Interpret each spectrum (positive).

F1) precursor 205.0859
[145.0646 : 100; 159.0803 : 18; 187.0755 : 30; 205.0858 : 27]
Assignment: Composition C12H13O3+; not identified further. RT 3.3 min.
Assigned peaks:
- 145.0646 C10H9O+ loss of C2H4O2
- 159.0803 C11H11O+ loss of CH2O2
- 187.0755 C12H11O2+ loss of H2O
- 205.0858 precursor

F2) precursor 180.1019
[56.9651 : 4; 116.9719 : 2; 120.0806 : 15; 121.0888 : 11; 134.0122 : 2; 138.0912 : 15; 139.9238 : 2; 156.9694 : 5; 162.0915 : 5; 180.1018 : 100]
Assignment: Composition C10H14NO2+; not identified further. RT 3.2 min.
Assigned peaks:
- 120.0806 C8H10N+ loss of C2H4O2
- 121.0888 C8H11N+•
- 138.0912 C8H12NO+ loss of C2H2O
- 162.0915 C10H12NO+ loss of H2O
- 180.1018 precursor

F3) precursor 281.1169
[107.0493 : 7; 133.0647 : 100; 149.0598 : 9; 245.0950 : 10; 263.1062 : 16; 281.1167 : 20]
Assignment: Composition C18H17O3+; not identified further. Likely class: Furanoid lignans. RT 3.6 min.
Assigned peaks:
- 107.0493 C7H7O+
- 133.0647 C9H9O+
- 149.0598 C9H9O2+
- 245.0950 C18H13O+ loss of 2 H2O
- 263.1062 C18H15O2+ loss of H2O
- 281.1167 precursor
Candidates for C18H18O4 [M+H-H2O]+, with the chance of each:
- Enterolactone, O=C1OCC(Cc2cccc(O)c2)C1Cc1cccc(O)c1 (0.30)
- other (0.70)

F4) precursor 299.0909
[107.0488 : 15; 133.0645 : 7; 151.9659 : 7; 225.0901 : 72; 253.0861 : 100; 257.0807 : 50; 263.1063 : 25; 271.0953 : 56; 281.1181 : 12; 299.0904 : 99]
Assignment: Composition C17H15O5+; not identified further. RT 3.2 min.
Assigned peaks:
- 107.0488 C7H7O+
- 133.0645 C9H9O+
- 225.0901 C15H13O2+ loss of C2H2O3
- 253.0861 C16H13O3+ loss of CH2O2
- 257.0807 C15H13O4+ loss of C2H2O
- 271.0953 C16H15O4+ loss of CO
- 299.0904 precursor

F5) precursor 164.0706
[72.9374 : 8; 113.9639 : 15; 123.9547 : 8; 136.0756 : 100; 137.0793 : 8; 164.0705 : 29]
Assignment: Composition C9H10NO2+; not identified further. RT 3.5 min.
Assigned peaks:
- 136.0756 C8H10NO+ loss of CO
- 164.0705 precursor
Candidates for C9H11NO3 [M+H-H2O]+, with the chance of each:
- Tyrosine, NC(Cc1ccc(O)cc1)C(=O)O (0.15)
- 2-(2-imino-6-oxocyclohexylidene)propanoic acid, CC(C(=O)O)=C1C(=N)CCCC1=O (0.05)
- CC(=O)c1c(CO)cnc(C)c1O (0.04)
- 3-Hydroxyphenylalanine, NC(Cc1cccc(O)c1)C(=O)O (0.03)
- other (0.73)

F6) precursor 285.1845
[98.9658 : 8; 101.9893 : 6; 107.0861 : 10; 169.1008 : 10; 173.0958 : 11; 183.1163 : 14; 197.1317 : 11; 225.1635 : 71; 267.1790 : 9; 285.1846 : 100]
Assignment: Composition C19H25O2+; not identified further. RT 3.6 min.
Assigned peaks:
- 107.0861 C8H11+
- 169.1008 C13H13+
- 173.0958 C12H13O+
- 183.1163 C14H15+
- 197.1317 C15H17+ loss of C4H8O2
- 225.1635 C17H21+ loss of C2H4O2
- 285.1846 precursor

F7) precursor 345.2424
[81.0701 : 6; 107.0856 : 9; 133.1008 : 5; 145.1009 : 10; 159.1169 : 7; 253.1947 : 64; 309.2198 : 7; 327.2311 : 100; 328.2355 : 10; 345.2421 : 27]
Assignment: Composition C22H33O3+; not identified further. Likely class: Steroids and steroid derivatives. RT 3.3 min.
Assigned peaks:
- 81.0701 C6H9+
- 107.0856 C8H11+
- 133.1008 C10H13+
- 145.1009 C11H13+
- 159.1169 C12H15+
- 253.1947 C19H25+ loss of C3H8O3
- 327.2311 C22H31O2+ loss of H2O
- 345.2421 precursor

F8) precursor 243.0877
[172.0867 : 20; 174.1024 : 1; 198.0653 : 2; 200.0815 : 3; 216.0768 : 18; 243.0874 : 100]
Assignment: Neutral formula C12H10N4O2 ([M+H]+); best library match lumichrome, SMILES Cc1cc2nc3nc(O)nc(O)c3nc2cc1C. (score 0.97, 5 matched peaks). RT 3.2 min.
Assigned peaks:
- 172.0867 C10H10N3+ loss of C2HNO2
- 198.0653 C11H8N3O+ loss of CH3NO
- 200.0815 C11H10N3O+ loss of HNCO
- 216.0768 C11H10N3O2+ loss of HCN
- 243.0874 precursor

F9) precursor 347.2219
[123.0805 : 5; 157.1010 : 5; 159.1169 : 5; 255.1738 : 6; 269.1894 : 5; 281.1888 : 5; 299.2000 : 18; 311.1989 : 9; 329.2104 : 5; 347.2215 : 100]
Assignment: Composition C21H31O4+; not identified further. RT 3.5 min.
Assigned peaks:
- 123.0805 C8H11O+
- 157.1010 C12H13+
- 159.1169 C12H15+
- 255.1738 C18H23O+ loss of C3H8O3
- 269.1894 C19H25O+ loss of C2H6O3
- 281.1888 C20H25O+ loss of CH6O3
- 299.2000 C20H27O2+ loss of CH4O2
- 329.2104 C21H29O3+ loss of H2O
- 347.2215 precursor

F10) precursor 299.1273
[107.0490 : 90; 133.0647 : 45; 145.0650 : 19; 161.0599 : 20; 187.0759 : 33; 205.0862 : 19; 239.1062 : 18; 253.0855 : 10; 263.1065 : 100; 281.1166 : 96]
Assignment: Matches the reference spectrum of Enterolactone. Formula C18H18O4, ion [M+H]+, structure O=C1OCC(Cc2cccc(O)c2)C1Cc1cccc(O)c1. RT 3.3 min.
Assigned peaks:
- 107.0490 C7H7O+ (*Cc1cccc(O)c1)
- 133.0647 C9H9O+
- 145.0650 C10H9O+
- 161.0599 C10H9O2+
- 187.0759 C12H11O2+
- 205.0862 C12H13O3+ loss of C6H6O
- 239.1062 C16H15O2+ loss of C2H4O2
- 263.1065 C18H15O2+ loss of 2 H2O
- 281.1166 C18H17O3+ loss of H2O

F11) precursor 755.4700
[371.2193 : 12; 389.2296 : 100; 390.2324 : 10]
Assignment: Composition C42H68NaO10+; not identified further. Likely class: Fatty Acyls. RT 3.3 min.
Assigned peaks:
- 371.2193 C21H32NaO4+
- 389.2296 C21H34NaO5+

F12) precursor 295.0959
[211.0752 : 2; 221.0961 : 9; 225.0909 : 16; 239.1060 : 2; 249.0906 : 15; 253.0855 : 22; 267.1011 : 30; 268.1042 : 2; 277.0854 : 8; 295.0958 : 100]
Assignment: Composition C18H15O4+; not identified further. RT 3.4 min.
Assigned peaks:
- 211.0752 C14H11O2+ loss of C4H4O2
- 221.0961 C16H13O+ loss of C2H2O3
- 225.0909 C15H13O2+ loss of C3H2O2
- 239.1060 C16H15O2+ loss of C2O2
- 249.0906 C17H13O2+ loss of CH2O2
- 253.0855 C16H13O3+ loss of C2H2O
- 267.1011 C17H15O3+ loss of CO
- 277.0854 C18H13O3+ loss of H2O
- 295.0958 precursor

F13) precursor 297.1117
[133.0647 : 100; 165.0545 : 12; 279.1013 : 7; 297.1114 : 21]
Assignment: Composition C18H17O4+; not identified further. RT 3.6 min.
Assigned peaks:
- 133.0647 C9H9O+
- 165.0545 C9H9O3+
- 279.1013 C18H15O3+ loss of H2O
- 297.1114 precursor

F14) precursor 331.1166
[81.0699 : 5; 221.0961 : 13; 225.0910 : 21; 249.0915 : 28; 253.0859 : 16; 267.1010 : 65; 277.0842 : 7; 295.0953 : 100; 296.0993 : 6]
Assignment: Likely formula C18H18O6 ([M+H]+, ion C18H19O6+). RT 3.4 min.
Assigned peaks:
- 81.0699 C6H9+
- 221.0961 C16H13O+
- 225.0910 C15H13O2+
- 249.0915 C17H13O2+ loss of CH6O4
- 253.0859 C16H13O3+ loss of C2H6O3
- 267.1010 C17H15O3+ loss of CH2O2 + H2O
- 295.0953 C18H15O4+ loss of 2 H2O
Candidates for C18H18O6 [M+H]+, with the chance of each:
- O=C(O)CCc1ccc(O)c(-c2cc(CCC(=O)O)ccc2O)c1 (0.26)
- O=C(O)CCc1ccc(Oc2cc(CCC(=O)O)ccc2O)cc1 (0.08)
- other (0.66)

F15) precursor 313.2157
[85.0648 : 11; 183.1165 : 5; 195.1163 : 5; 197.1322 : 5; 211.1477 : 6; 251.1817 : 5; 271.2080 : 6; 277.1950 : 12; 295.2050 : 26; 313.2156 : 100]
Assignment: Composition C21H29O2+; not identified further. Likely class: Steroids and steroid derivatives. RT 3.3 min.
Assigned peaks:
- 85.0648 C5H9O+
- 183.1165 C14H15+
- 195.1163 C15H15+
- 197.1322 C15H17+
- 211.1477 C16H19+
- 277.1950 C21H25+ loss of 2 H2O
- 295.2050 C21H27O+ loss of H2O
- 313.2156 precursor

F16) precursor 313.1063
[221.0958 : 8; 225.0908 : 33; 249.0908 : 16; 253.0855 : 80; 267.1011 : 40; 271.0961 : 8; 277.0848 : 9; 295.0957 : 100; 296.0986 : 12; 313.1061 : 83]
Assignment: Likely formula C18H16O5 ([M+H]+, ion C18H17O5+). RT 3.4 min.
Assigned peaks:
- 221.0958 C16H13O+ loss of C2H4O4
- 225.0908 C15H13O2+ loss of C3H4O3
- 249.0908 C17H13O2+ loss of CH2O2 + H2O
- 253.0855 C16H13O3+ loss of C2H4O2
- 267.1011 C17H15O3+ loss of CH2O2
- 271.0961 C16H15O4+ loss of C2H2O
- 277.0848 C18H13O3+ loss of 2 H2O
- 295.0957 C18H15O4+ loss of H2O
- 313.1061 precursor

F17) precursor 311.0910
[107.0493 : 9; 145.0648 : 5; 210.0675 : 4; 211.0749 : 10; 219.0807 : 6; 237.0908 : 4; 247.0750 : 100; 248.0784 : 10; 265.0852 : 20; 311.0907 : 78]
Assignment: Likely formula C18H14O5 ([M+H]+, ion C18H15O5+). RT 3.2 min.
Assigned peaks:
- 107.0493 C7H7O+
- 145.0648 C10H9O+
- 211.0749 C14H11O2+
- 219.0807 C16H11O+ loss of C2H4O4
- 237.0908 C16H13O2+ loss of C2H2O3
- 247.0750 C17H11O2+ loss of CH2O2 + H2O
- 265.0852 C17H13O3+ loss of CH2O2
- 311.0907 precursor

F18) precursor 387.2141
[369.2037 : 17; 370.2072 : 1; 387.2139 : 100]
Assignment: Composition C21H32NaO5+; not identified further. RT 3.5 min.
Assigned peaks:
- 369.2037 C21H30NaO4+ loss of H2O
- 387.2139 precursor
Candidates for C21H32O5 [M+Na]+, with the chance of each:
- CCC=CCC(O)C=CC1C(O)CC2OC(=CCCCCC(=O)O)CC21 (0.11)
- brassicicene F, COCC1(O)CCC2C1=CC1C(=C(C(C)C)C(=O)C1(C)O)CC(O)C2C (0.03)
- other (0.86)

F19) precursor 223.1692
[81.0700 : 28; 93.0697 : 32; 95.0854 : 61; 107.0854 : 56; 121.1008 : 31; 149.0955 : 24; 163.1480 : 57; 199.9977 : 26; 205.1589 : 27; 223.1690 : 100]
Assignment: Composition C14H23O2+; not identified further. RT 3.3 min.
Assigned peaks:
- 81.0700 C6H9+
- 93.0697 C7H9+
- 95.0854 C7H11+
- 107.0854 C8H11+
- 121.1008 C9H13+
- 149.0955 C10H13O+ loss of C4H10O
- 163.1480 C12H19+ loss of C2H4O2
- 205.1589 C14H21O+ loss of H2O
- 223.1690 precursor

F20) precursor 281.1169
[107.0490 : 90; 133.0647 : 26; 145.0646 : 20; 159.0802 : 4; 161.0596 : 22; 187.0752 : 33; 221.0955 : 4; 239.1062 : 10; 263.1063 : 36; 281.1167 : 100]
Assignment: Composition C18H17O3+; not identified further. RT 3.2 min.
Assigned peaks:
- 107.0490 C7H7O+
- 133.0647 C9H9O+
- 145.0646 C10H9O+
- 159.0802 C11H11O+
- 161.0596 C10H9O2+
- 187.0752 C12H11O2+ loss of C6H6O
- 221.0955 C16H13O+ loss of C2H4O2
- 239.1062 C16H15O2+ loss of C2H2O
- 263.1063 C18H15O2+ loss of H2O
- 281.1167 precursor

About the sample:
Species: Rattus norvegicus
MS platform: Q Exactive
Preparation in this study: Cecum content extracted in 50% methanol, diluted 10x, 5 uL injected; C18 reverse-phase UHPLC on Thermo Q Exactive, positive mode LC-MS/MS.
Sample metadata: setting: site NY; material: cecum; extract: 50% MeOH; method: C18 reverse phase, positive mode, Q Exactive
Title: CMI - SEED - Cecum Metabolomics
Tags: rat, cecum, SEED, CMI
